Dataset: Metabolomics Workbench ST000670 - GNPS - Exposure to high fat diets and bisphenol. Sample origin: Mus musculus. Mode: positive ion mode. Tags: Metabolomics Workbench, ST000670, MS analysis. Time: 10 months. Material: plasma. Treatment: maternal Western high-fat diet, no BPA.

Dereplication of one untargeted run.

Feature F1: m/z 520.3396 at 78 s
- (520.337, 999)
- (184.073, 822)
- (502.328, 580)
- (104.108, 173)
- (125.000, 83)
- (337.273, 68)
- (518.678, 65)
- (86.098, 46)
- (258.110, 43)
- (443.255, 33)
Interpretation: [M+H]+ of LPC 18:2, C26H50NO7P (rule-based lipid annotation).
Annotated peaks: 104.108: C5H14NO+; 125.000: C2H6O4P+; 258.110: C8H21NO6P+; 337.273: C21H37O3+; 443.255: C23H40O6P+ loss of C3H11NO; 502.328: C26H49NO6P+ loss of H2O; 520.337: C26H51NO7P+ precursor

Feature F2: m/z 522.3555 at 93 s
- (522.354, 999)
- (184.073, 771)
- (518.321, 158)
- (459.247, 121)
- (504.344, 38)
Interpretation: Ion formula C26H53NO7P+; adduct and structure open.
Annotated peaks: 504.344: C26H51NO6P+ loss of H2O; 522.354: C26H53NO7P+ precursor

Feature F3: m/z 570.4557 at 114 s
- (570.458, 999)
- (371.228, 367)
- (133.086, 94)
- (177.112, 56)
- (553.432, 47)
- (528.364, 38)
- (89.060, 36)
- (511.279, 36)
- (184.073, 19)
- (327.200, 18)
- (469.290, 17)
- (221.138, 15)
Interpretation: C29H64NO9+; most likely C29H60O9 as [M+NH4]+. No structure assigned.
Annotated peaks: 89.060: C4H9O2+; 133.086: C6H13O3+; 177.112: C8H17O4+; 221.138: C10H21O5+; 327.200: C14H31O8+; 371.228: C16H35O9+; 553.432: C29H61O9+ loss of NH3; 570.458: C29H64NO9+ precursor
Possible structures for C29H60O9 [M+NH4]+ (probability): CCCCCCCCCCCC(C)OCCOCCOCCOCCOCCOCCOCCOCCO 0.23; CCCCCCCCCCCCCOCCOCCOCCOCCOCCOCCOCCOCCO 0.06; CCCCCCC(CCCCCC)OCCOCCOCCOCCOCCOCCOCCOCCO (in silico) 0.03; other 0.68

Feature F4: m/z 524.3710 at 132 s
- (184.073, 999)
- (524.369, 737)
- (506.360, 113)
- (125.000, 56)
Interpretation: Ion formula C26H55NO7P+; adduct and structure open.
Annotated peaks: 125.000: C2H6O4P+; 506.360: C26H53NO6P+ loss of H2O; 524.369: C26H55NO7P+ precursor

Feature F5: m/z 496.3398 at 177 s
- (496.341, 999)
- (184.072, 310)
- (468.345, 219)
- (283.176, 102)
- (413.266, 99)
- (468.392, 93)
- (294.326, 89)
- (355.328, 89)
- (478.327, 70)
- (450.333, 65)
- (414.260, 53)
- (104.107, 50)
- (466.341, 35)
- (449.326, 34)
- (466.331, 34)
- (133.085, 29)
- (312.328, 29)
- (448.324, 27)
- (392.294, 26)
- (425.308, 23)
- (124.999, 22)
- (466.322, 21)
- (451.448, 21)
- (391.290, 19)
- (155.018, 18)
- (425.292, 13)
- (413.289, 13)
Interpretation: Ion formula C24H51NO7P+; adduct and structure open.
Annotated peaks: 104.107: C5H14NO+; 124.999: C2H6O4P+; 312.328: C20H42NO+; 392.294: C20H43NO4P+; 413.266: C19H42O7P+ loss of C5H9N; 414.260: C18H41NO7P+ loss of C6H10; 450.333: C23H49NO5P+ loss of CH2O2; 466.331: C23H49NO6P+ loss of CH2O; 468.345: C23H51NO6P+ loss of CO; 478.327: C24H49NO6P+ loss of H2O; 496.341: C24H51NO7P+ precursor

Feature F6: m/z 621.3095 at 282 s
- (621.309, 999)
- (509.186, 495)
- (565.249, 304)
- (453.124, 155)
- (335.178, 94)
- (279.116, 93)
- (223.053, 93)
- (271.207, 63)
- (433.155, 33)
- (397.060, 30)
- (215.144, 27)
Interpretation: C33H51O7P2+; most likely C33H50O7P2 as [M+H]+. No structure assigned.
Annotated peaks: 215.144: C15H19O+; 223.053: C11H12O3P+; 271.207: C19H27O+; 279.116: C15H20O3P+; 397.060: C17H19O7P2+; 433.155: C19H31O7P2+; 453.124: C21H27O7P2+; 509.186: C25H35O7P2+; 565.249: C29H43O7P2+ loss of C4H8; 621.309: C33H51O7P2+ precursor
Possible structures for C33H50O7P2 [M+H]+ (probability): CC(C)(C)c1ccc(OP2OCC3(CO2)COP(=O)(Oc2ccc(C(C)(C)C)cc2C(C)(C)C)OC3)c(C(C)(C)C)c1 0.30; CC(C)(C)c1ccc(OP2(=O)OCC3(CO2)COP(=O)(c2ccc(C(C)(C)C)cc2C(C)(C)C)OC3)c(C(C)(C)C)c1 (in silico) 0.04; other 0.66

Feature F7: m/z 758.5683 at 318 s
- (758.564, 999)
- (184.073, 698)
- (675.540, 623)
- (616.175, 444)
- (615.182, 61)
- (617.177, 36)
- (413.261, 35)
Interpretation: PC 34:2, C42H80NO8P, [M+H]+; phosphatidylcholine by its class-specific fragments.
Annotated peaks: 675.540: C41H74NO4P+•; 758.564: C42H81NO8P+ precursor

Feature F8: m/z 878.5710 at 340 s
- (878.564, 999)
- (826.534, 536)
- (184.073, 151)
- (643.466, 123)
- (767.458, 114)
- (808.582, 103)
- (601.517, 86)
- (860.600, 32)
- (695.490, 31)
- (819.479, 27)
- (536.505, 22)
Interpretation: No annotation.

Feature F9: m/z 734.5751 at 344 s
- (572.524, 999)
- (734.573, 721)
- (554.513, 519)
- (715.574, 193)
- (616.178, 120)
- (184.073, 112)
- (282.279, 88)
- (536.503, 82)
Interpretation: C40H79NO10, [M+H]+: HexCer 34:0;O4 or an isomer (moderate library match). Sum composition; the individual chains are not resolved.
Annotated peaks: 282.279: C18H36NO+; 536.503: C34H66NO3+; 554.513: C34H68NO4+; 572.524: C34H70NO5+; 734.573: C40H80NO10+ precursor

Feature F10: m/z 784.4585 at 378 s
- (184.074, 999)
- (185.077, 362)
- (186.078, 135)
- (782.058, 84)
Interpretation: No confident match or formula.

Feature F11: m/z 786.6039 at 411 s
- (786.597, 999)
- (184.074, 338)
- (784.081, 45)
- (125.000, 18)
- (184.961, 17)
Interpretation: PC 36:2, C44H84NO8P, [M+H]+; phosphatidylcholine by its class-specific fragments.
Annotated peaks: 125.000: C2H6O4P+; 786.597: C44H85NO8P+ precursor

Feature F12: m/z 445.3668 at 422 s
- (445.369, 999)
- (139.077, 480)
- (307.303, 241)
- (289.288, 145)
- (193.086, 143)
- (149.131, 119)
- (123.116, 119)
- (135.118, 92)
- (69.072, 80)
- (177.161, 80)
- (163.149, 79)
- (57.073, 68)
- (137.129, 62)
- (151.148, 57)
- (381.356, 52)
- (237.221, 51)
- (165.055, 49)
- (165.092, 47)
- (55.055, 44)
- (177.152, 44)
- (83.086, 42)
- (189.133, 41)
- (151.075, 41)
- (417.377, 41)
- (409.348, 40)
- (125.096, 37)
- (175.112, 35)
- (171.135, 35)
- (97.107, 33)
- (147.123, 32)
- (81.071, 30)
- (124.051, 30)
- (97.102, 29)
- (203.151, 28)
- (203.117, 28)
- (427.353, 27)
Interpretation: Ion formula C29H49O3+; adduct and structure open.
Annotated peaks: 55.055: C4H7+; 83.086: C6H11+; 97.102: C7H13+; 125.096: C8H13O+; 139.077: C8H11O2+; 151.075: C9H11O2+; 151.148: C11H19+; 163.149: C12H19+; 165.055: C9H9O3+; 165.092: C10H13O2+; 175.112: C12H15O+; 193.086: C11H13O3+; 237.221: C16H29O+; 289.288: C21H37+; 409.348: C29H45O+ loss of 2 H2O; 445.369: C29H49O3+ precursor

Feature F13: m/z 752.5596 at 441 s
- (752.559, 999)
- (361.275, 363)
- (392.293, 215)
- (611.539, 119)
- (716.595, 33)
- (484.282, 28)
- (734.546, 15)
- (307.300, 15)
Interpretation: Ion formula C43H79NO7P+; adduct and structure open.
Annotated peaks: 307.300: C21H39O+; 361.275: C23H37O3+; 484.282: C25H43NO6P+; 611.539: C41H71O3+; 734.546: C43H77NO6P+ loss of H2O; 752.559: C43H79NO7P+ precursor

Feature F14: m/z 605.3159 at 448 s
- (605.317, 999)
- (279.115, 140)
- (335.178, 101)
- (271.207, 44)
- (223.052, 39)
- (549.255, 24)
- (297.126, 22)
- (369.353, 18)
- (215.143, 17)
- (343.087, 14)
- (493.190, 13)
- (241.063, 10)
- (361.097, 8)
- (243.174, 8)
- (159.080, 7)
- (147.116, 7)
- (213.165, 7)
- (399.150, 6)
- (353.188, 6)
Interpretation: Putatively Bis (2,4-di-tert-butylphenyl) pentaerythritol diphosphite (C33H50O6P2, [M+H]+): CC(C)(C)c1ccc(OP2OCC3(CO2)COP(Oc2ccc(C(C)(C)C)cc2C(C)(C)C)OC3)c(C(C)(C)C)c1.
Annotated peaks: 159.080: C11H11O+; 213.165: C16H21+; 215.143: C15H19O+; 223.052: C11H12O3P+; 243.174: C17H23O+; 271.207: C19H27O+; 279.115: C15H20O3P+; 335.178: C19H28O3P+; 605.317: C33H51O6P2+ precursor

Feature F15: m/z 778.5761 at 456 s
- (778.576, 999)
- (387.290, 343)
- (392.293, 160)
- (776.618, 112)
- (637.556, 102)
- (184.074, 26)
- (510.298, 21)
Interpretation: Ion formula C45H81NO7P+; adduct and structure open.
Annotated peaks: 387.290: C25H39O3+; 510.298: C27H45NO6P+; 637.556: C43H73O3+; 778.576: C45H81NO7P+ precursor

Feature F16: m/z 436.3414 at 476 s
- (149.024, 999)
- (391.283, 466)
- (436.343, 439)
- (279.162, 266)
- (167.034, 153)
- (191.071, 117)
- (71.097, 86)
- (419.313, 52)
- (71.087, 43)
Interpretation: C26H46NO4+; most likely C26H42O4 as [M+NH4]+. No structure assigned.
Annotated peaks: 149.024: C8H5O3+; 167.034: C8H7O4+; 191.071: C11H11O3+; 391.283: C24H39O4+ loss of C2H7N; 436.343: C26H46NO4+ precursor

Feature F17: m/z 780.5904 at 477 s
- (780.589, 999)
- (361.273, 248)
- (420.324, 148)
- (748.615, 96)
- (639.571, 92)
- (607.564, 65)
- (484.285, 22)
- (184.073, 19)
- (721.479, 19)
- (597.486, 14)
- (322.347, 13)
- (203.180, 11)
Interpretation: Ion formula C45H83NO7P+; adduct and structure open.
Annotated peaks: 203.180: C15H23+; 322.347: C22H44N+; 361.273: C23H37O3+; 420.324: C22H47NO4P+; 484.285: C25H43NO6P+; 607.564: C39H75O4+; 639.571: C43H75O3+; 780.589: C45H83NO7P+ precursor

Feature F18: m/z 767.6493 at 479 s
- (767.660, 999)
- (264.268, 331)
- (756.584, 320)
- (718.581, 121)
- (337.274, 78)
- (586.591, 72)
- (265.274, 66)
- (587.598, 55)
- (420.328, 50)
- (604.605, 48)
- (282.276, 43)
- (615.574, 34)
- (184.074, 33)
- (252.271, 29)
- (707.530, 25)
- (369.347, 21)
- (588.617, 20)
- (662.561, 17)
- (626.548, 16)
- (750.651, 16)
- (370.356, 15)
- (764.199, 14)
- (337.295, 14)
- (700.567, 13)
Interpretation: No confident match or formula.
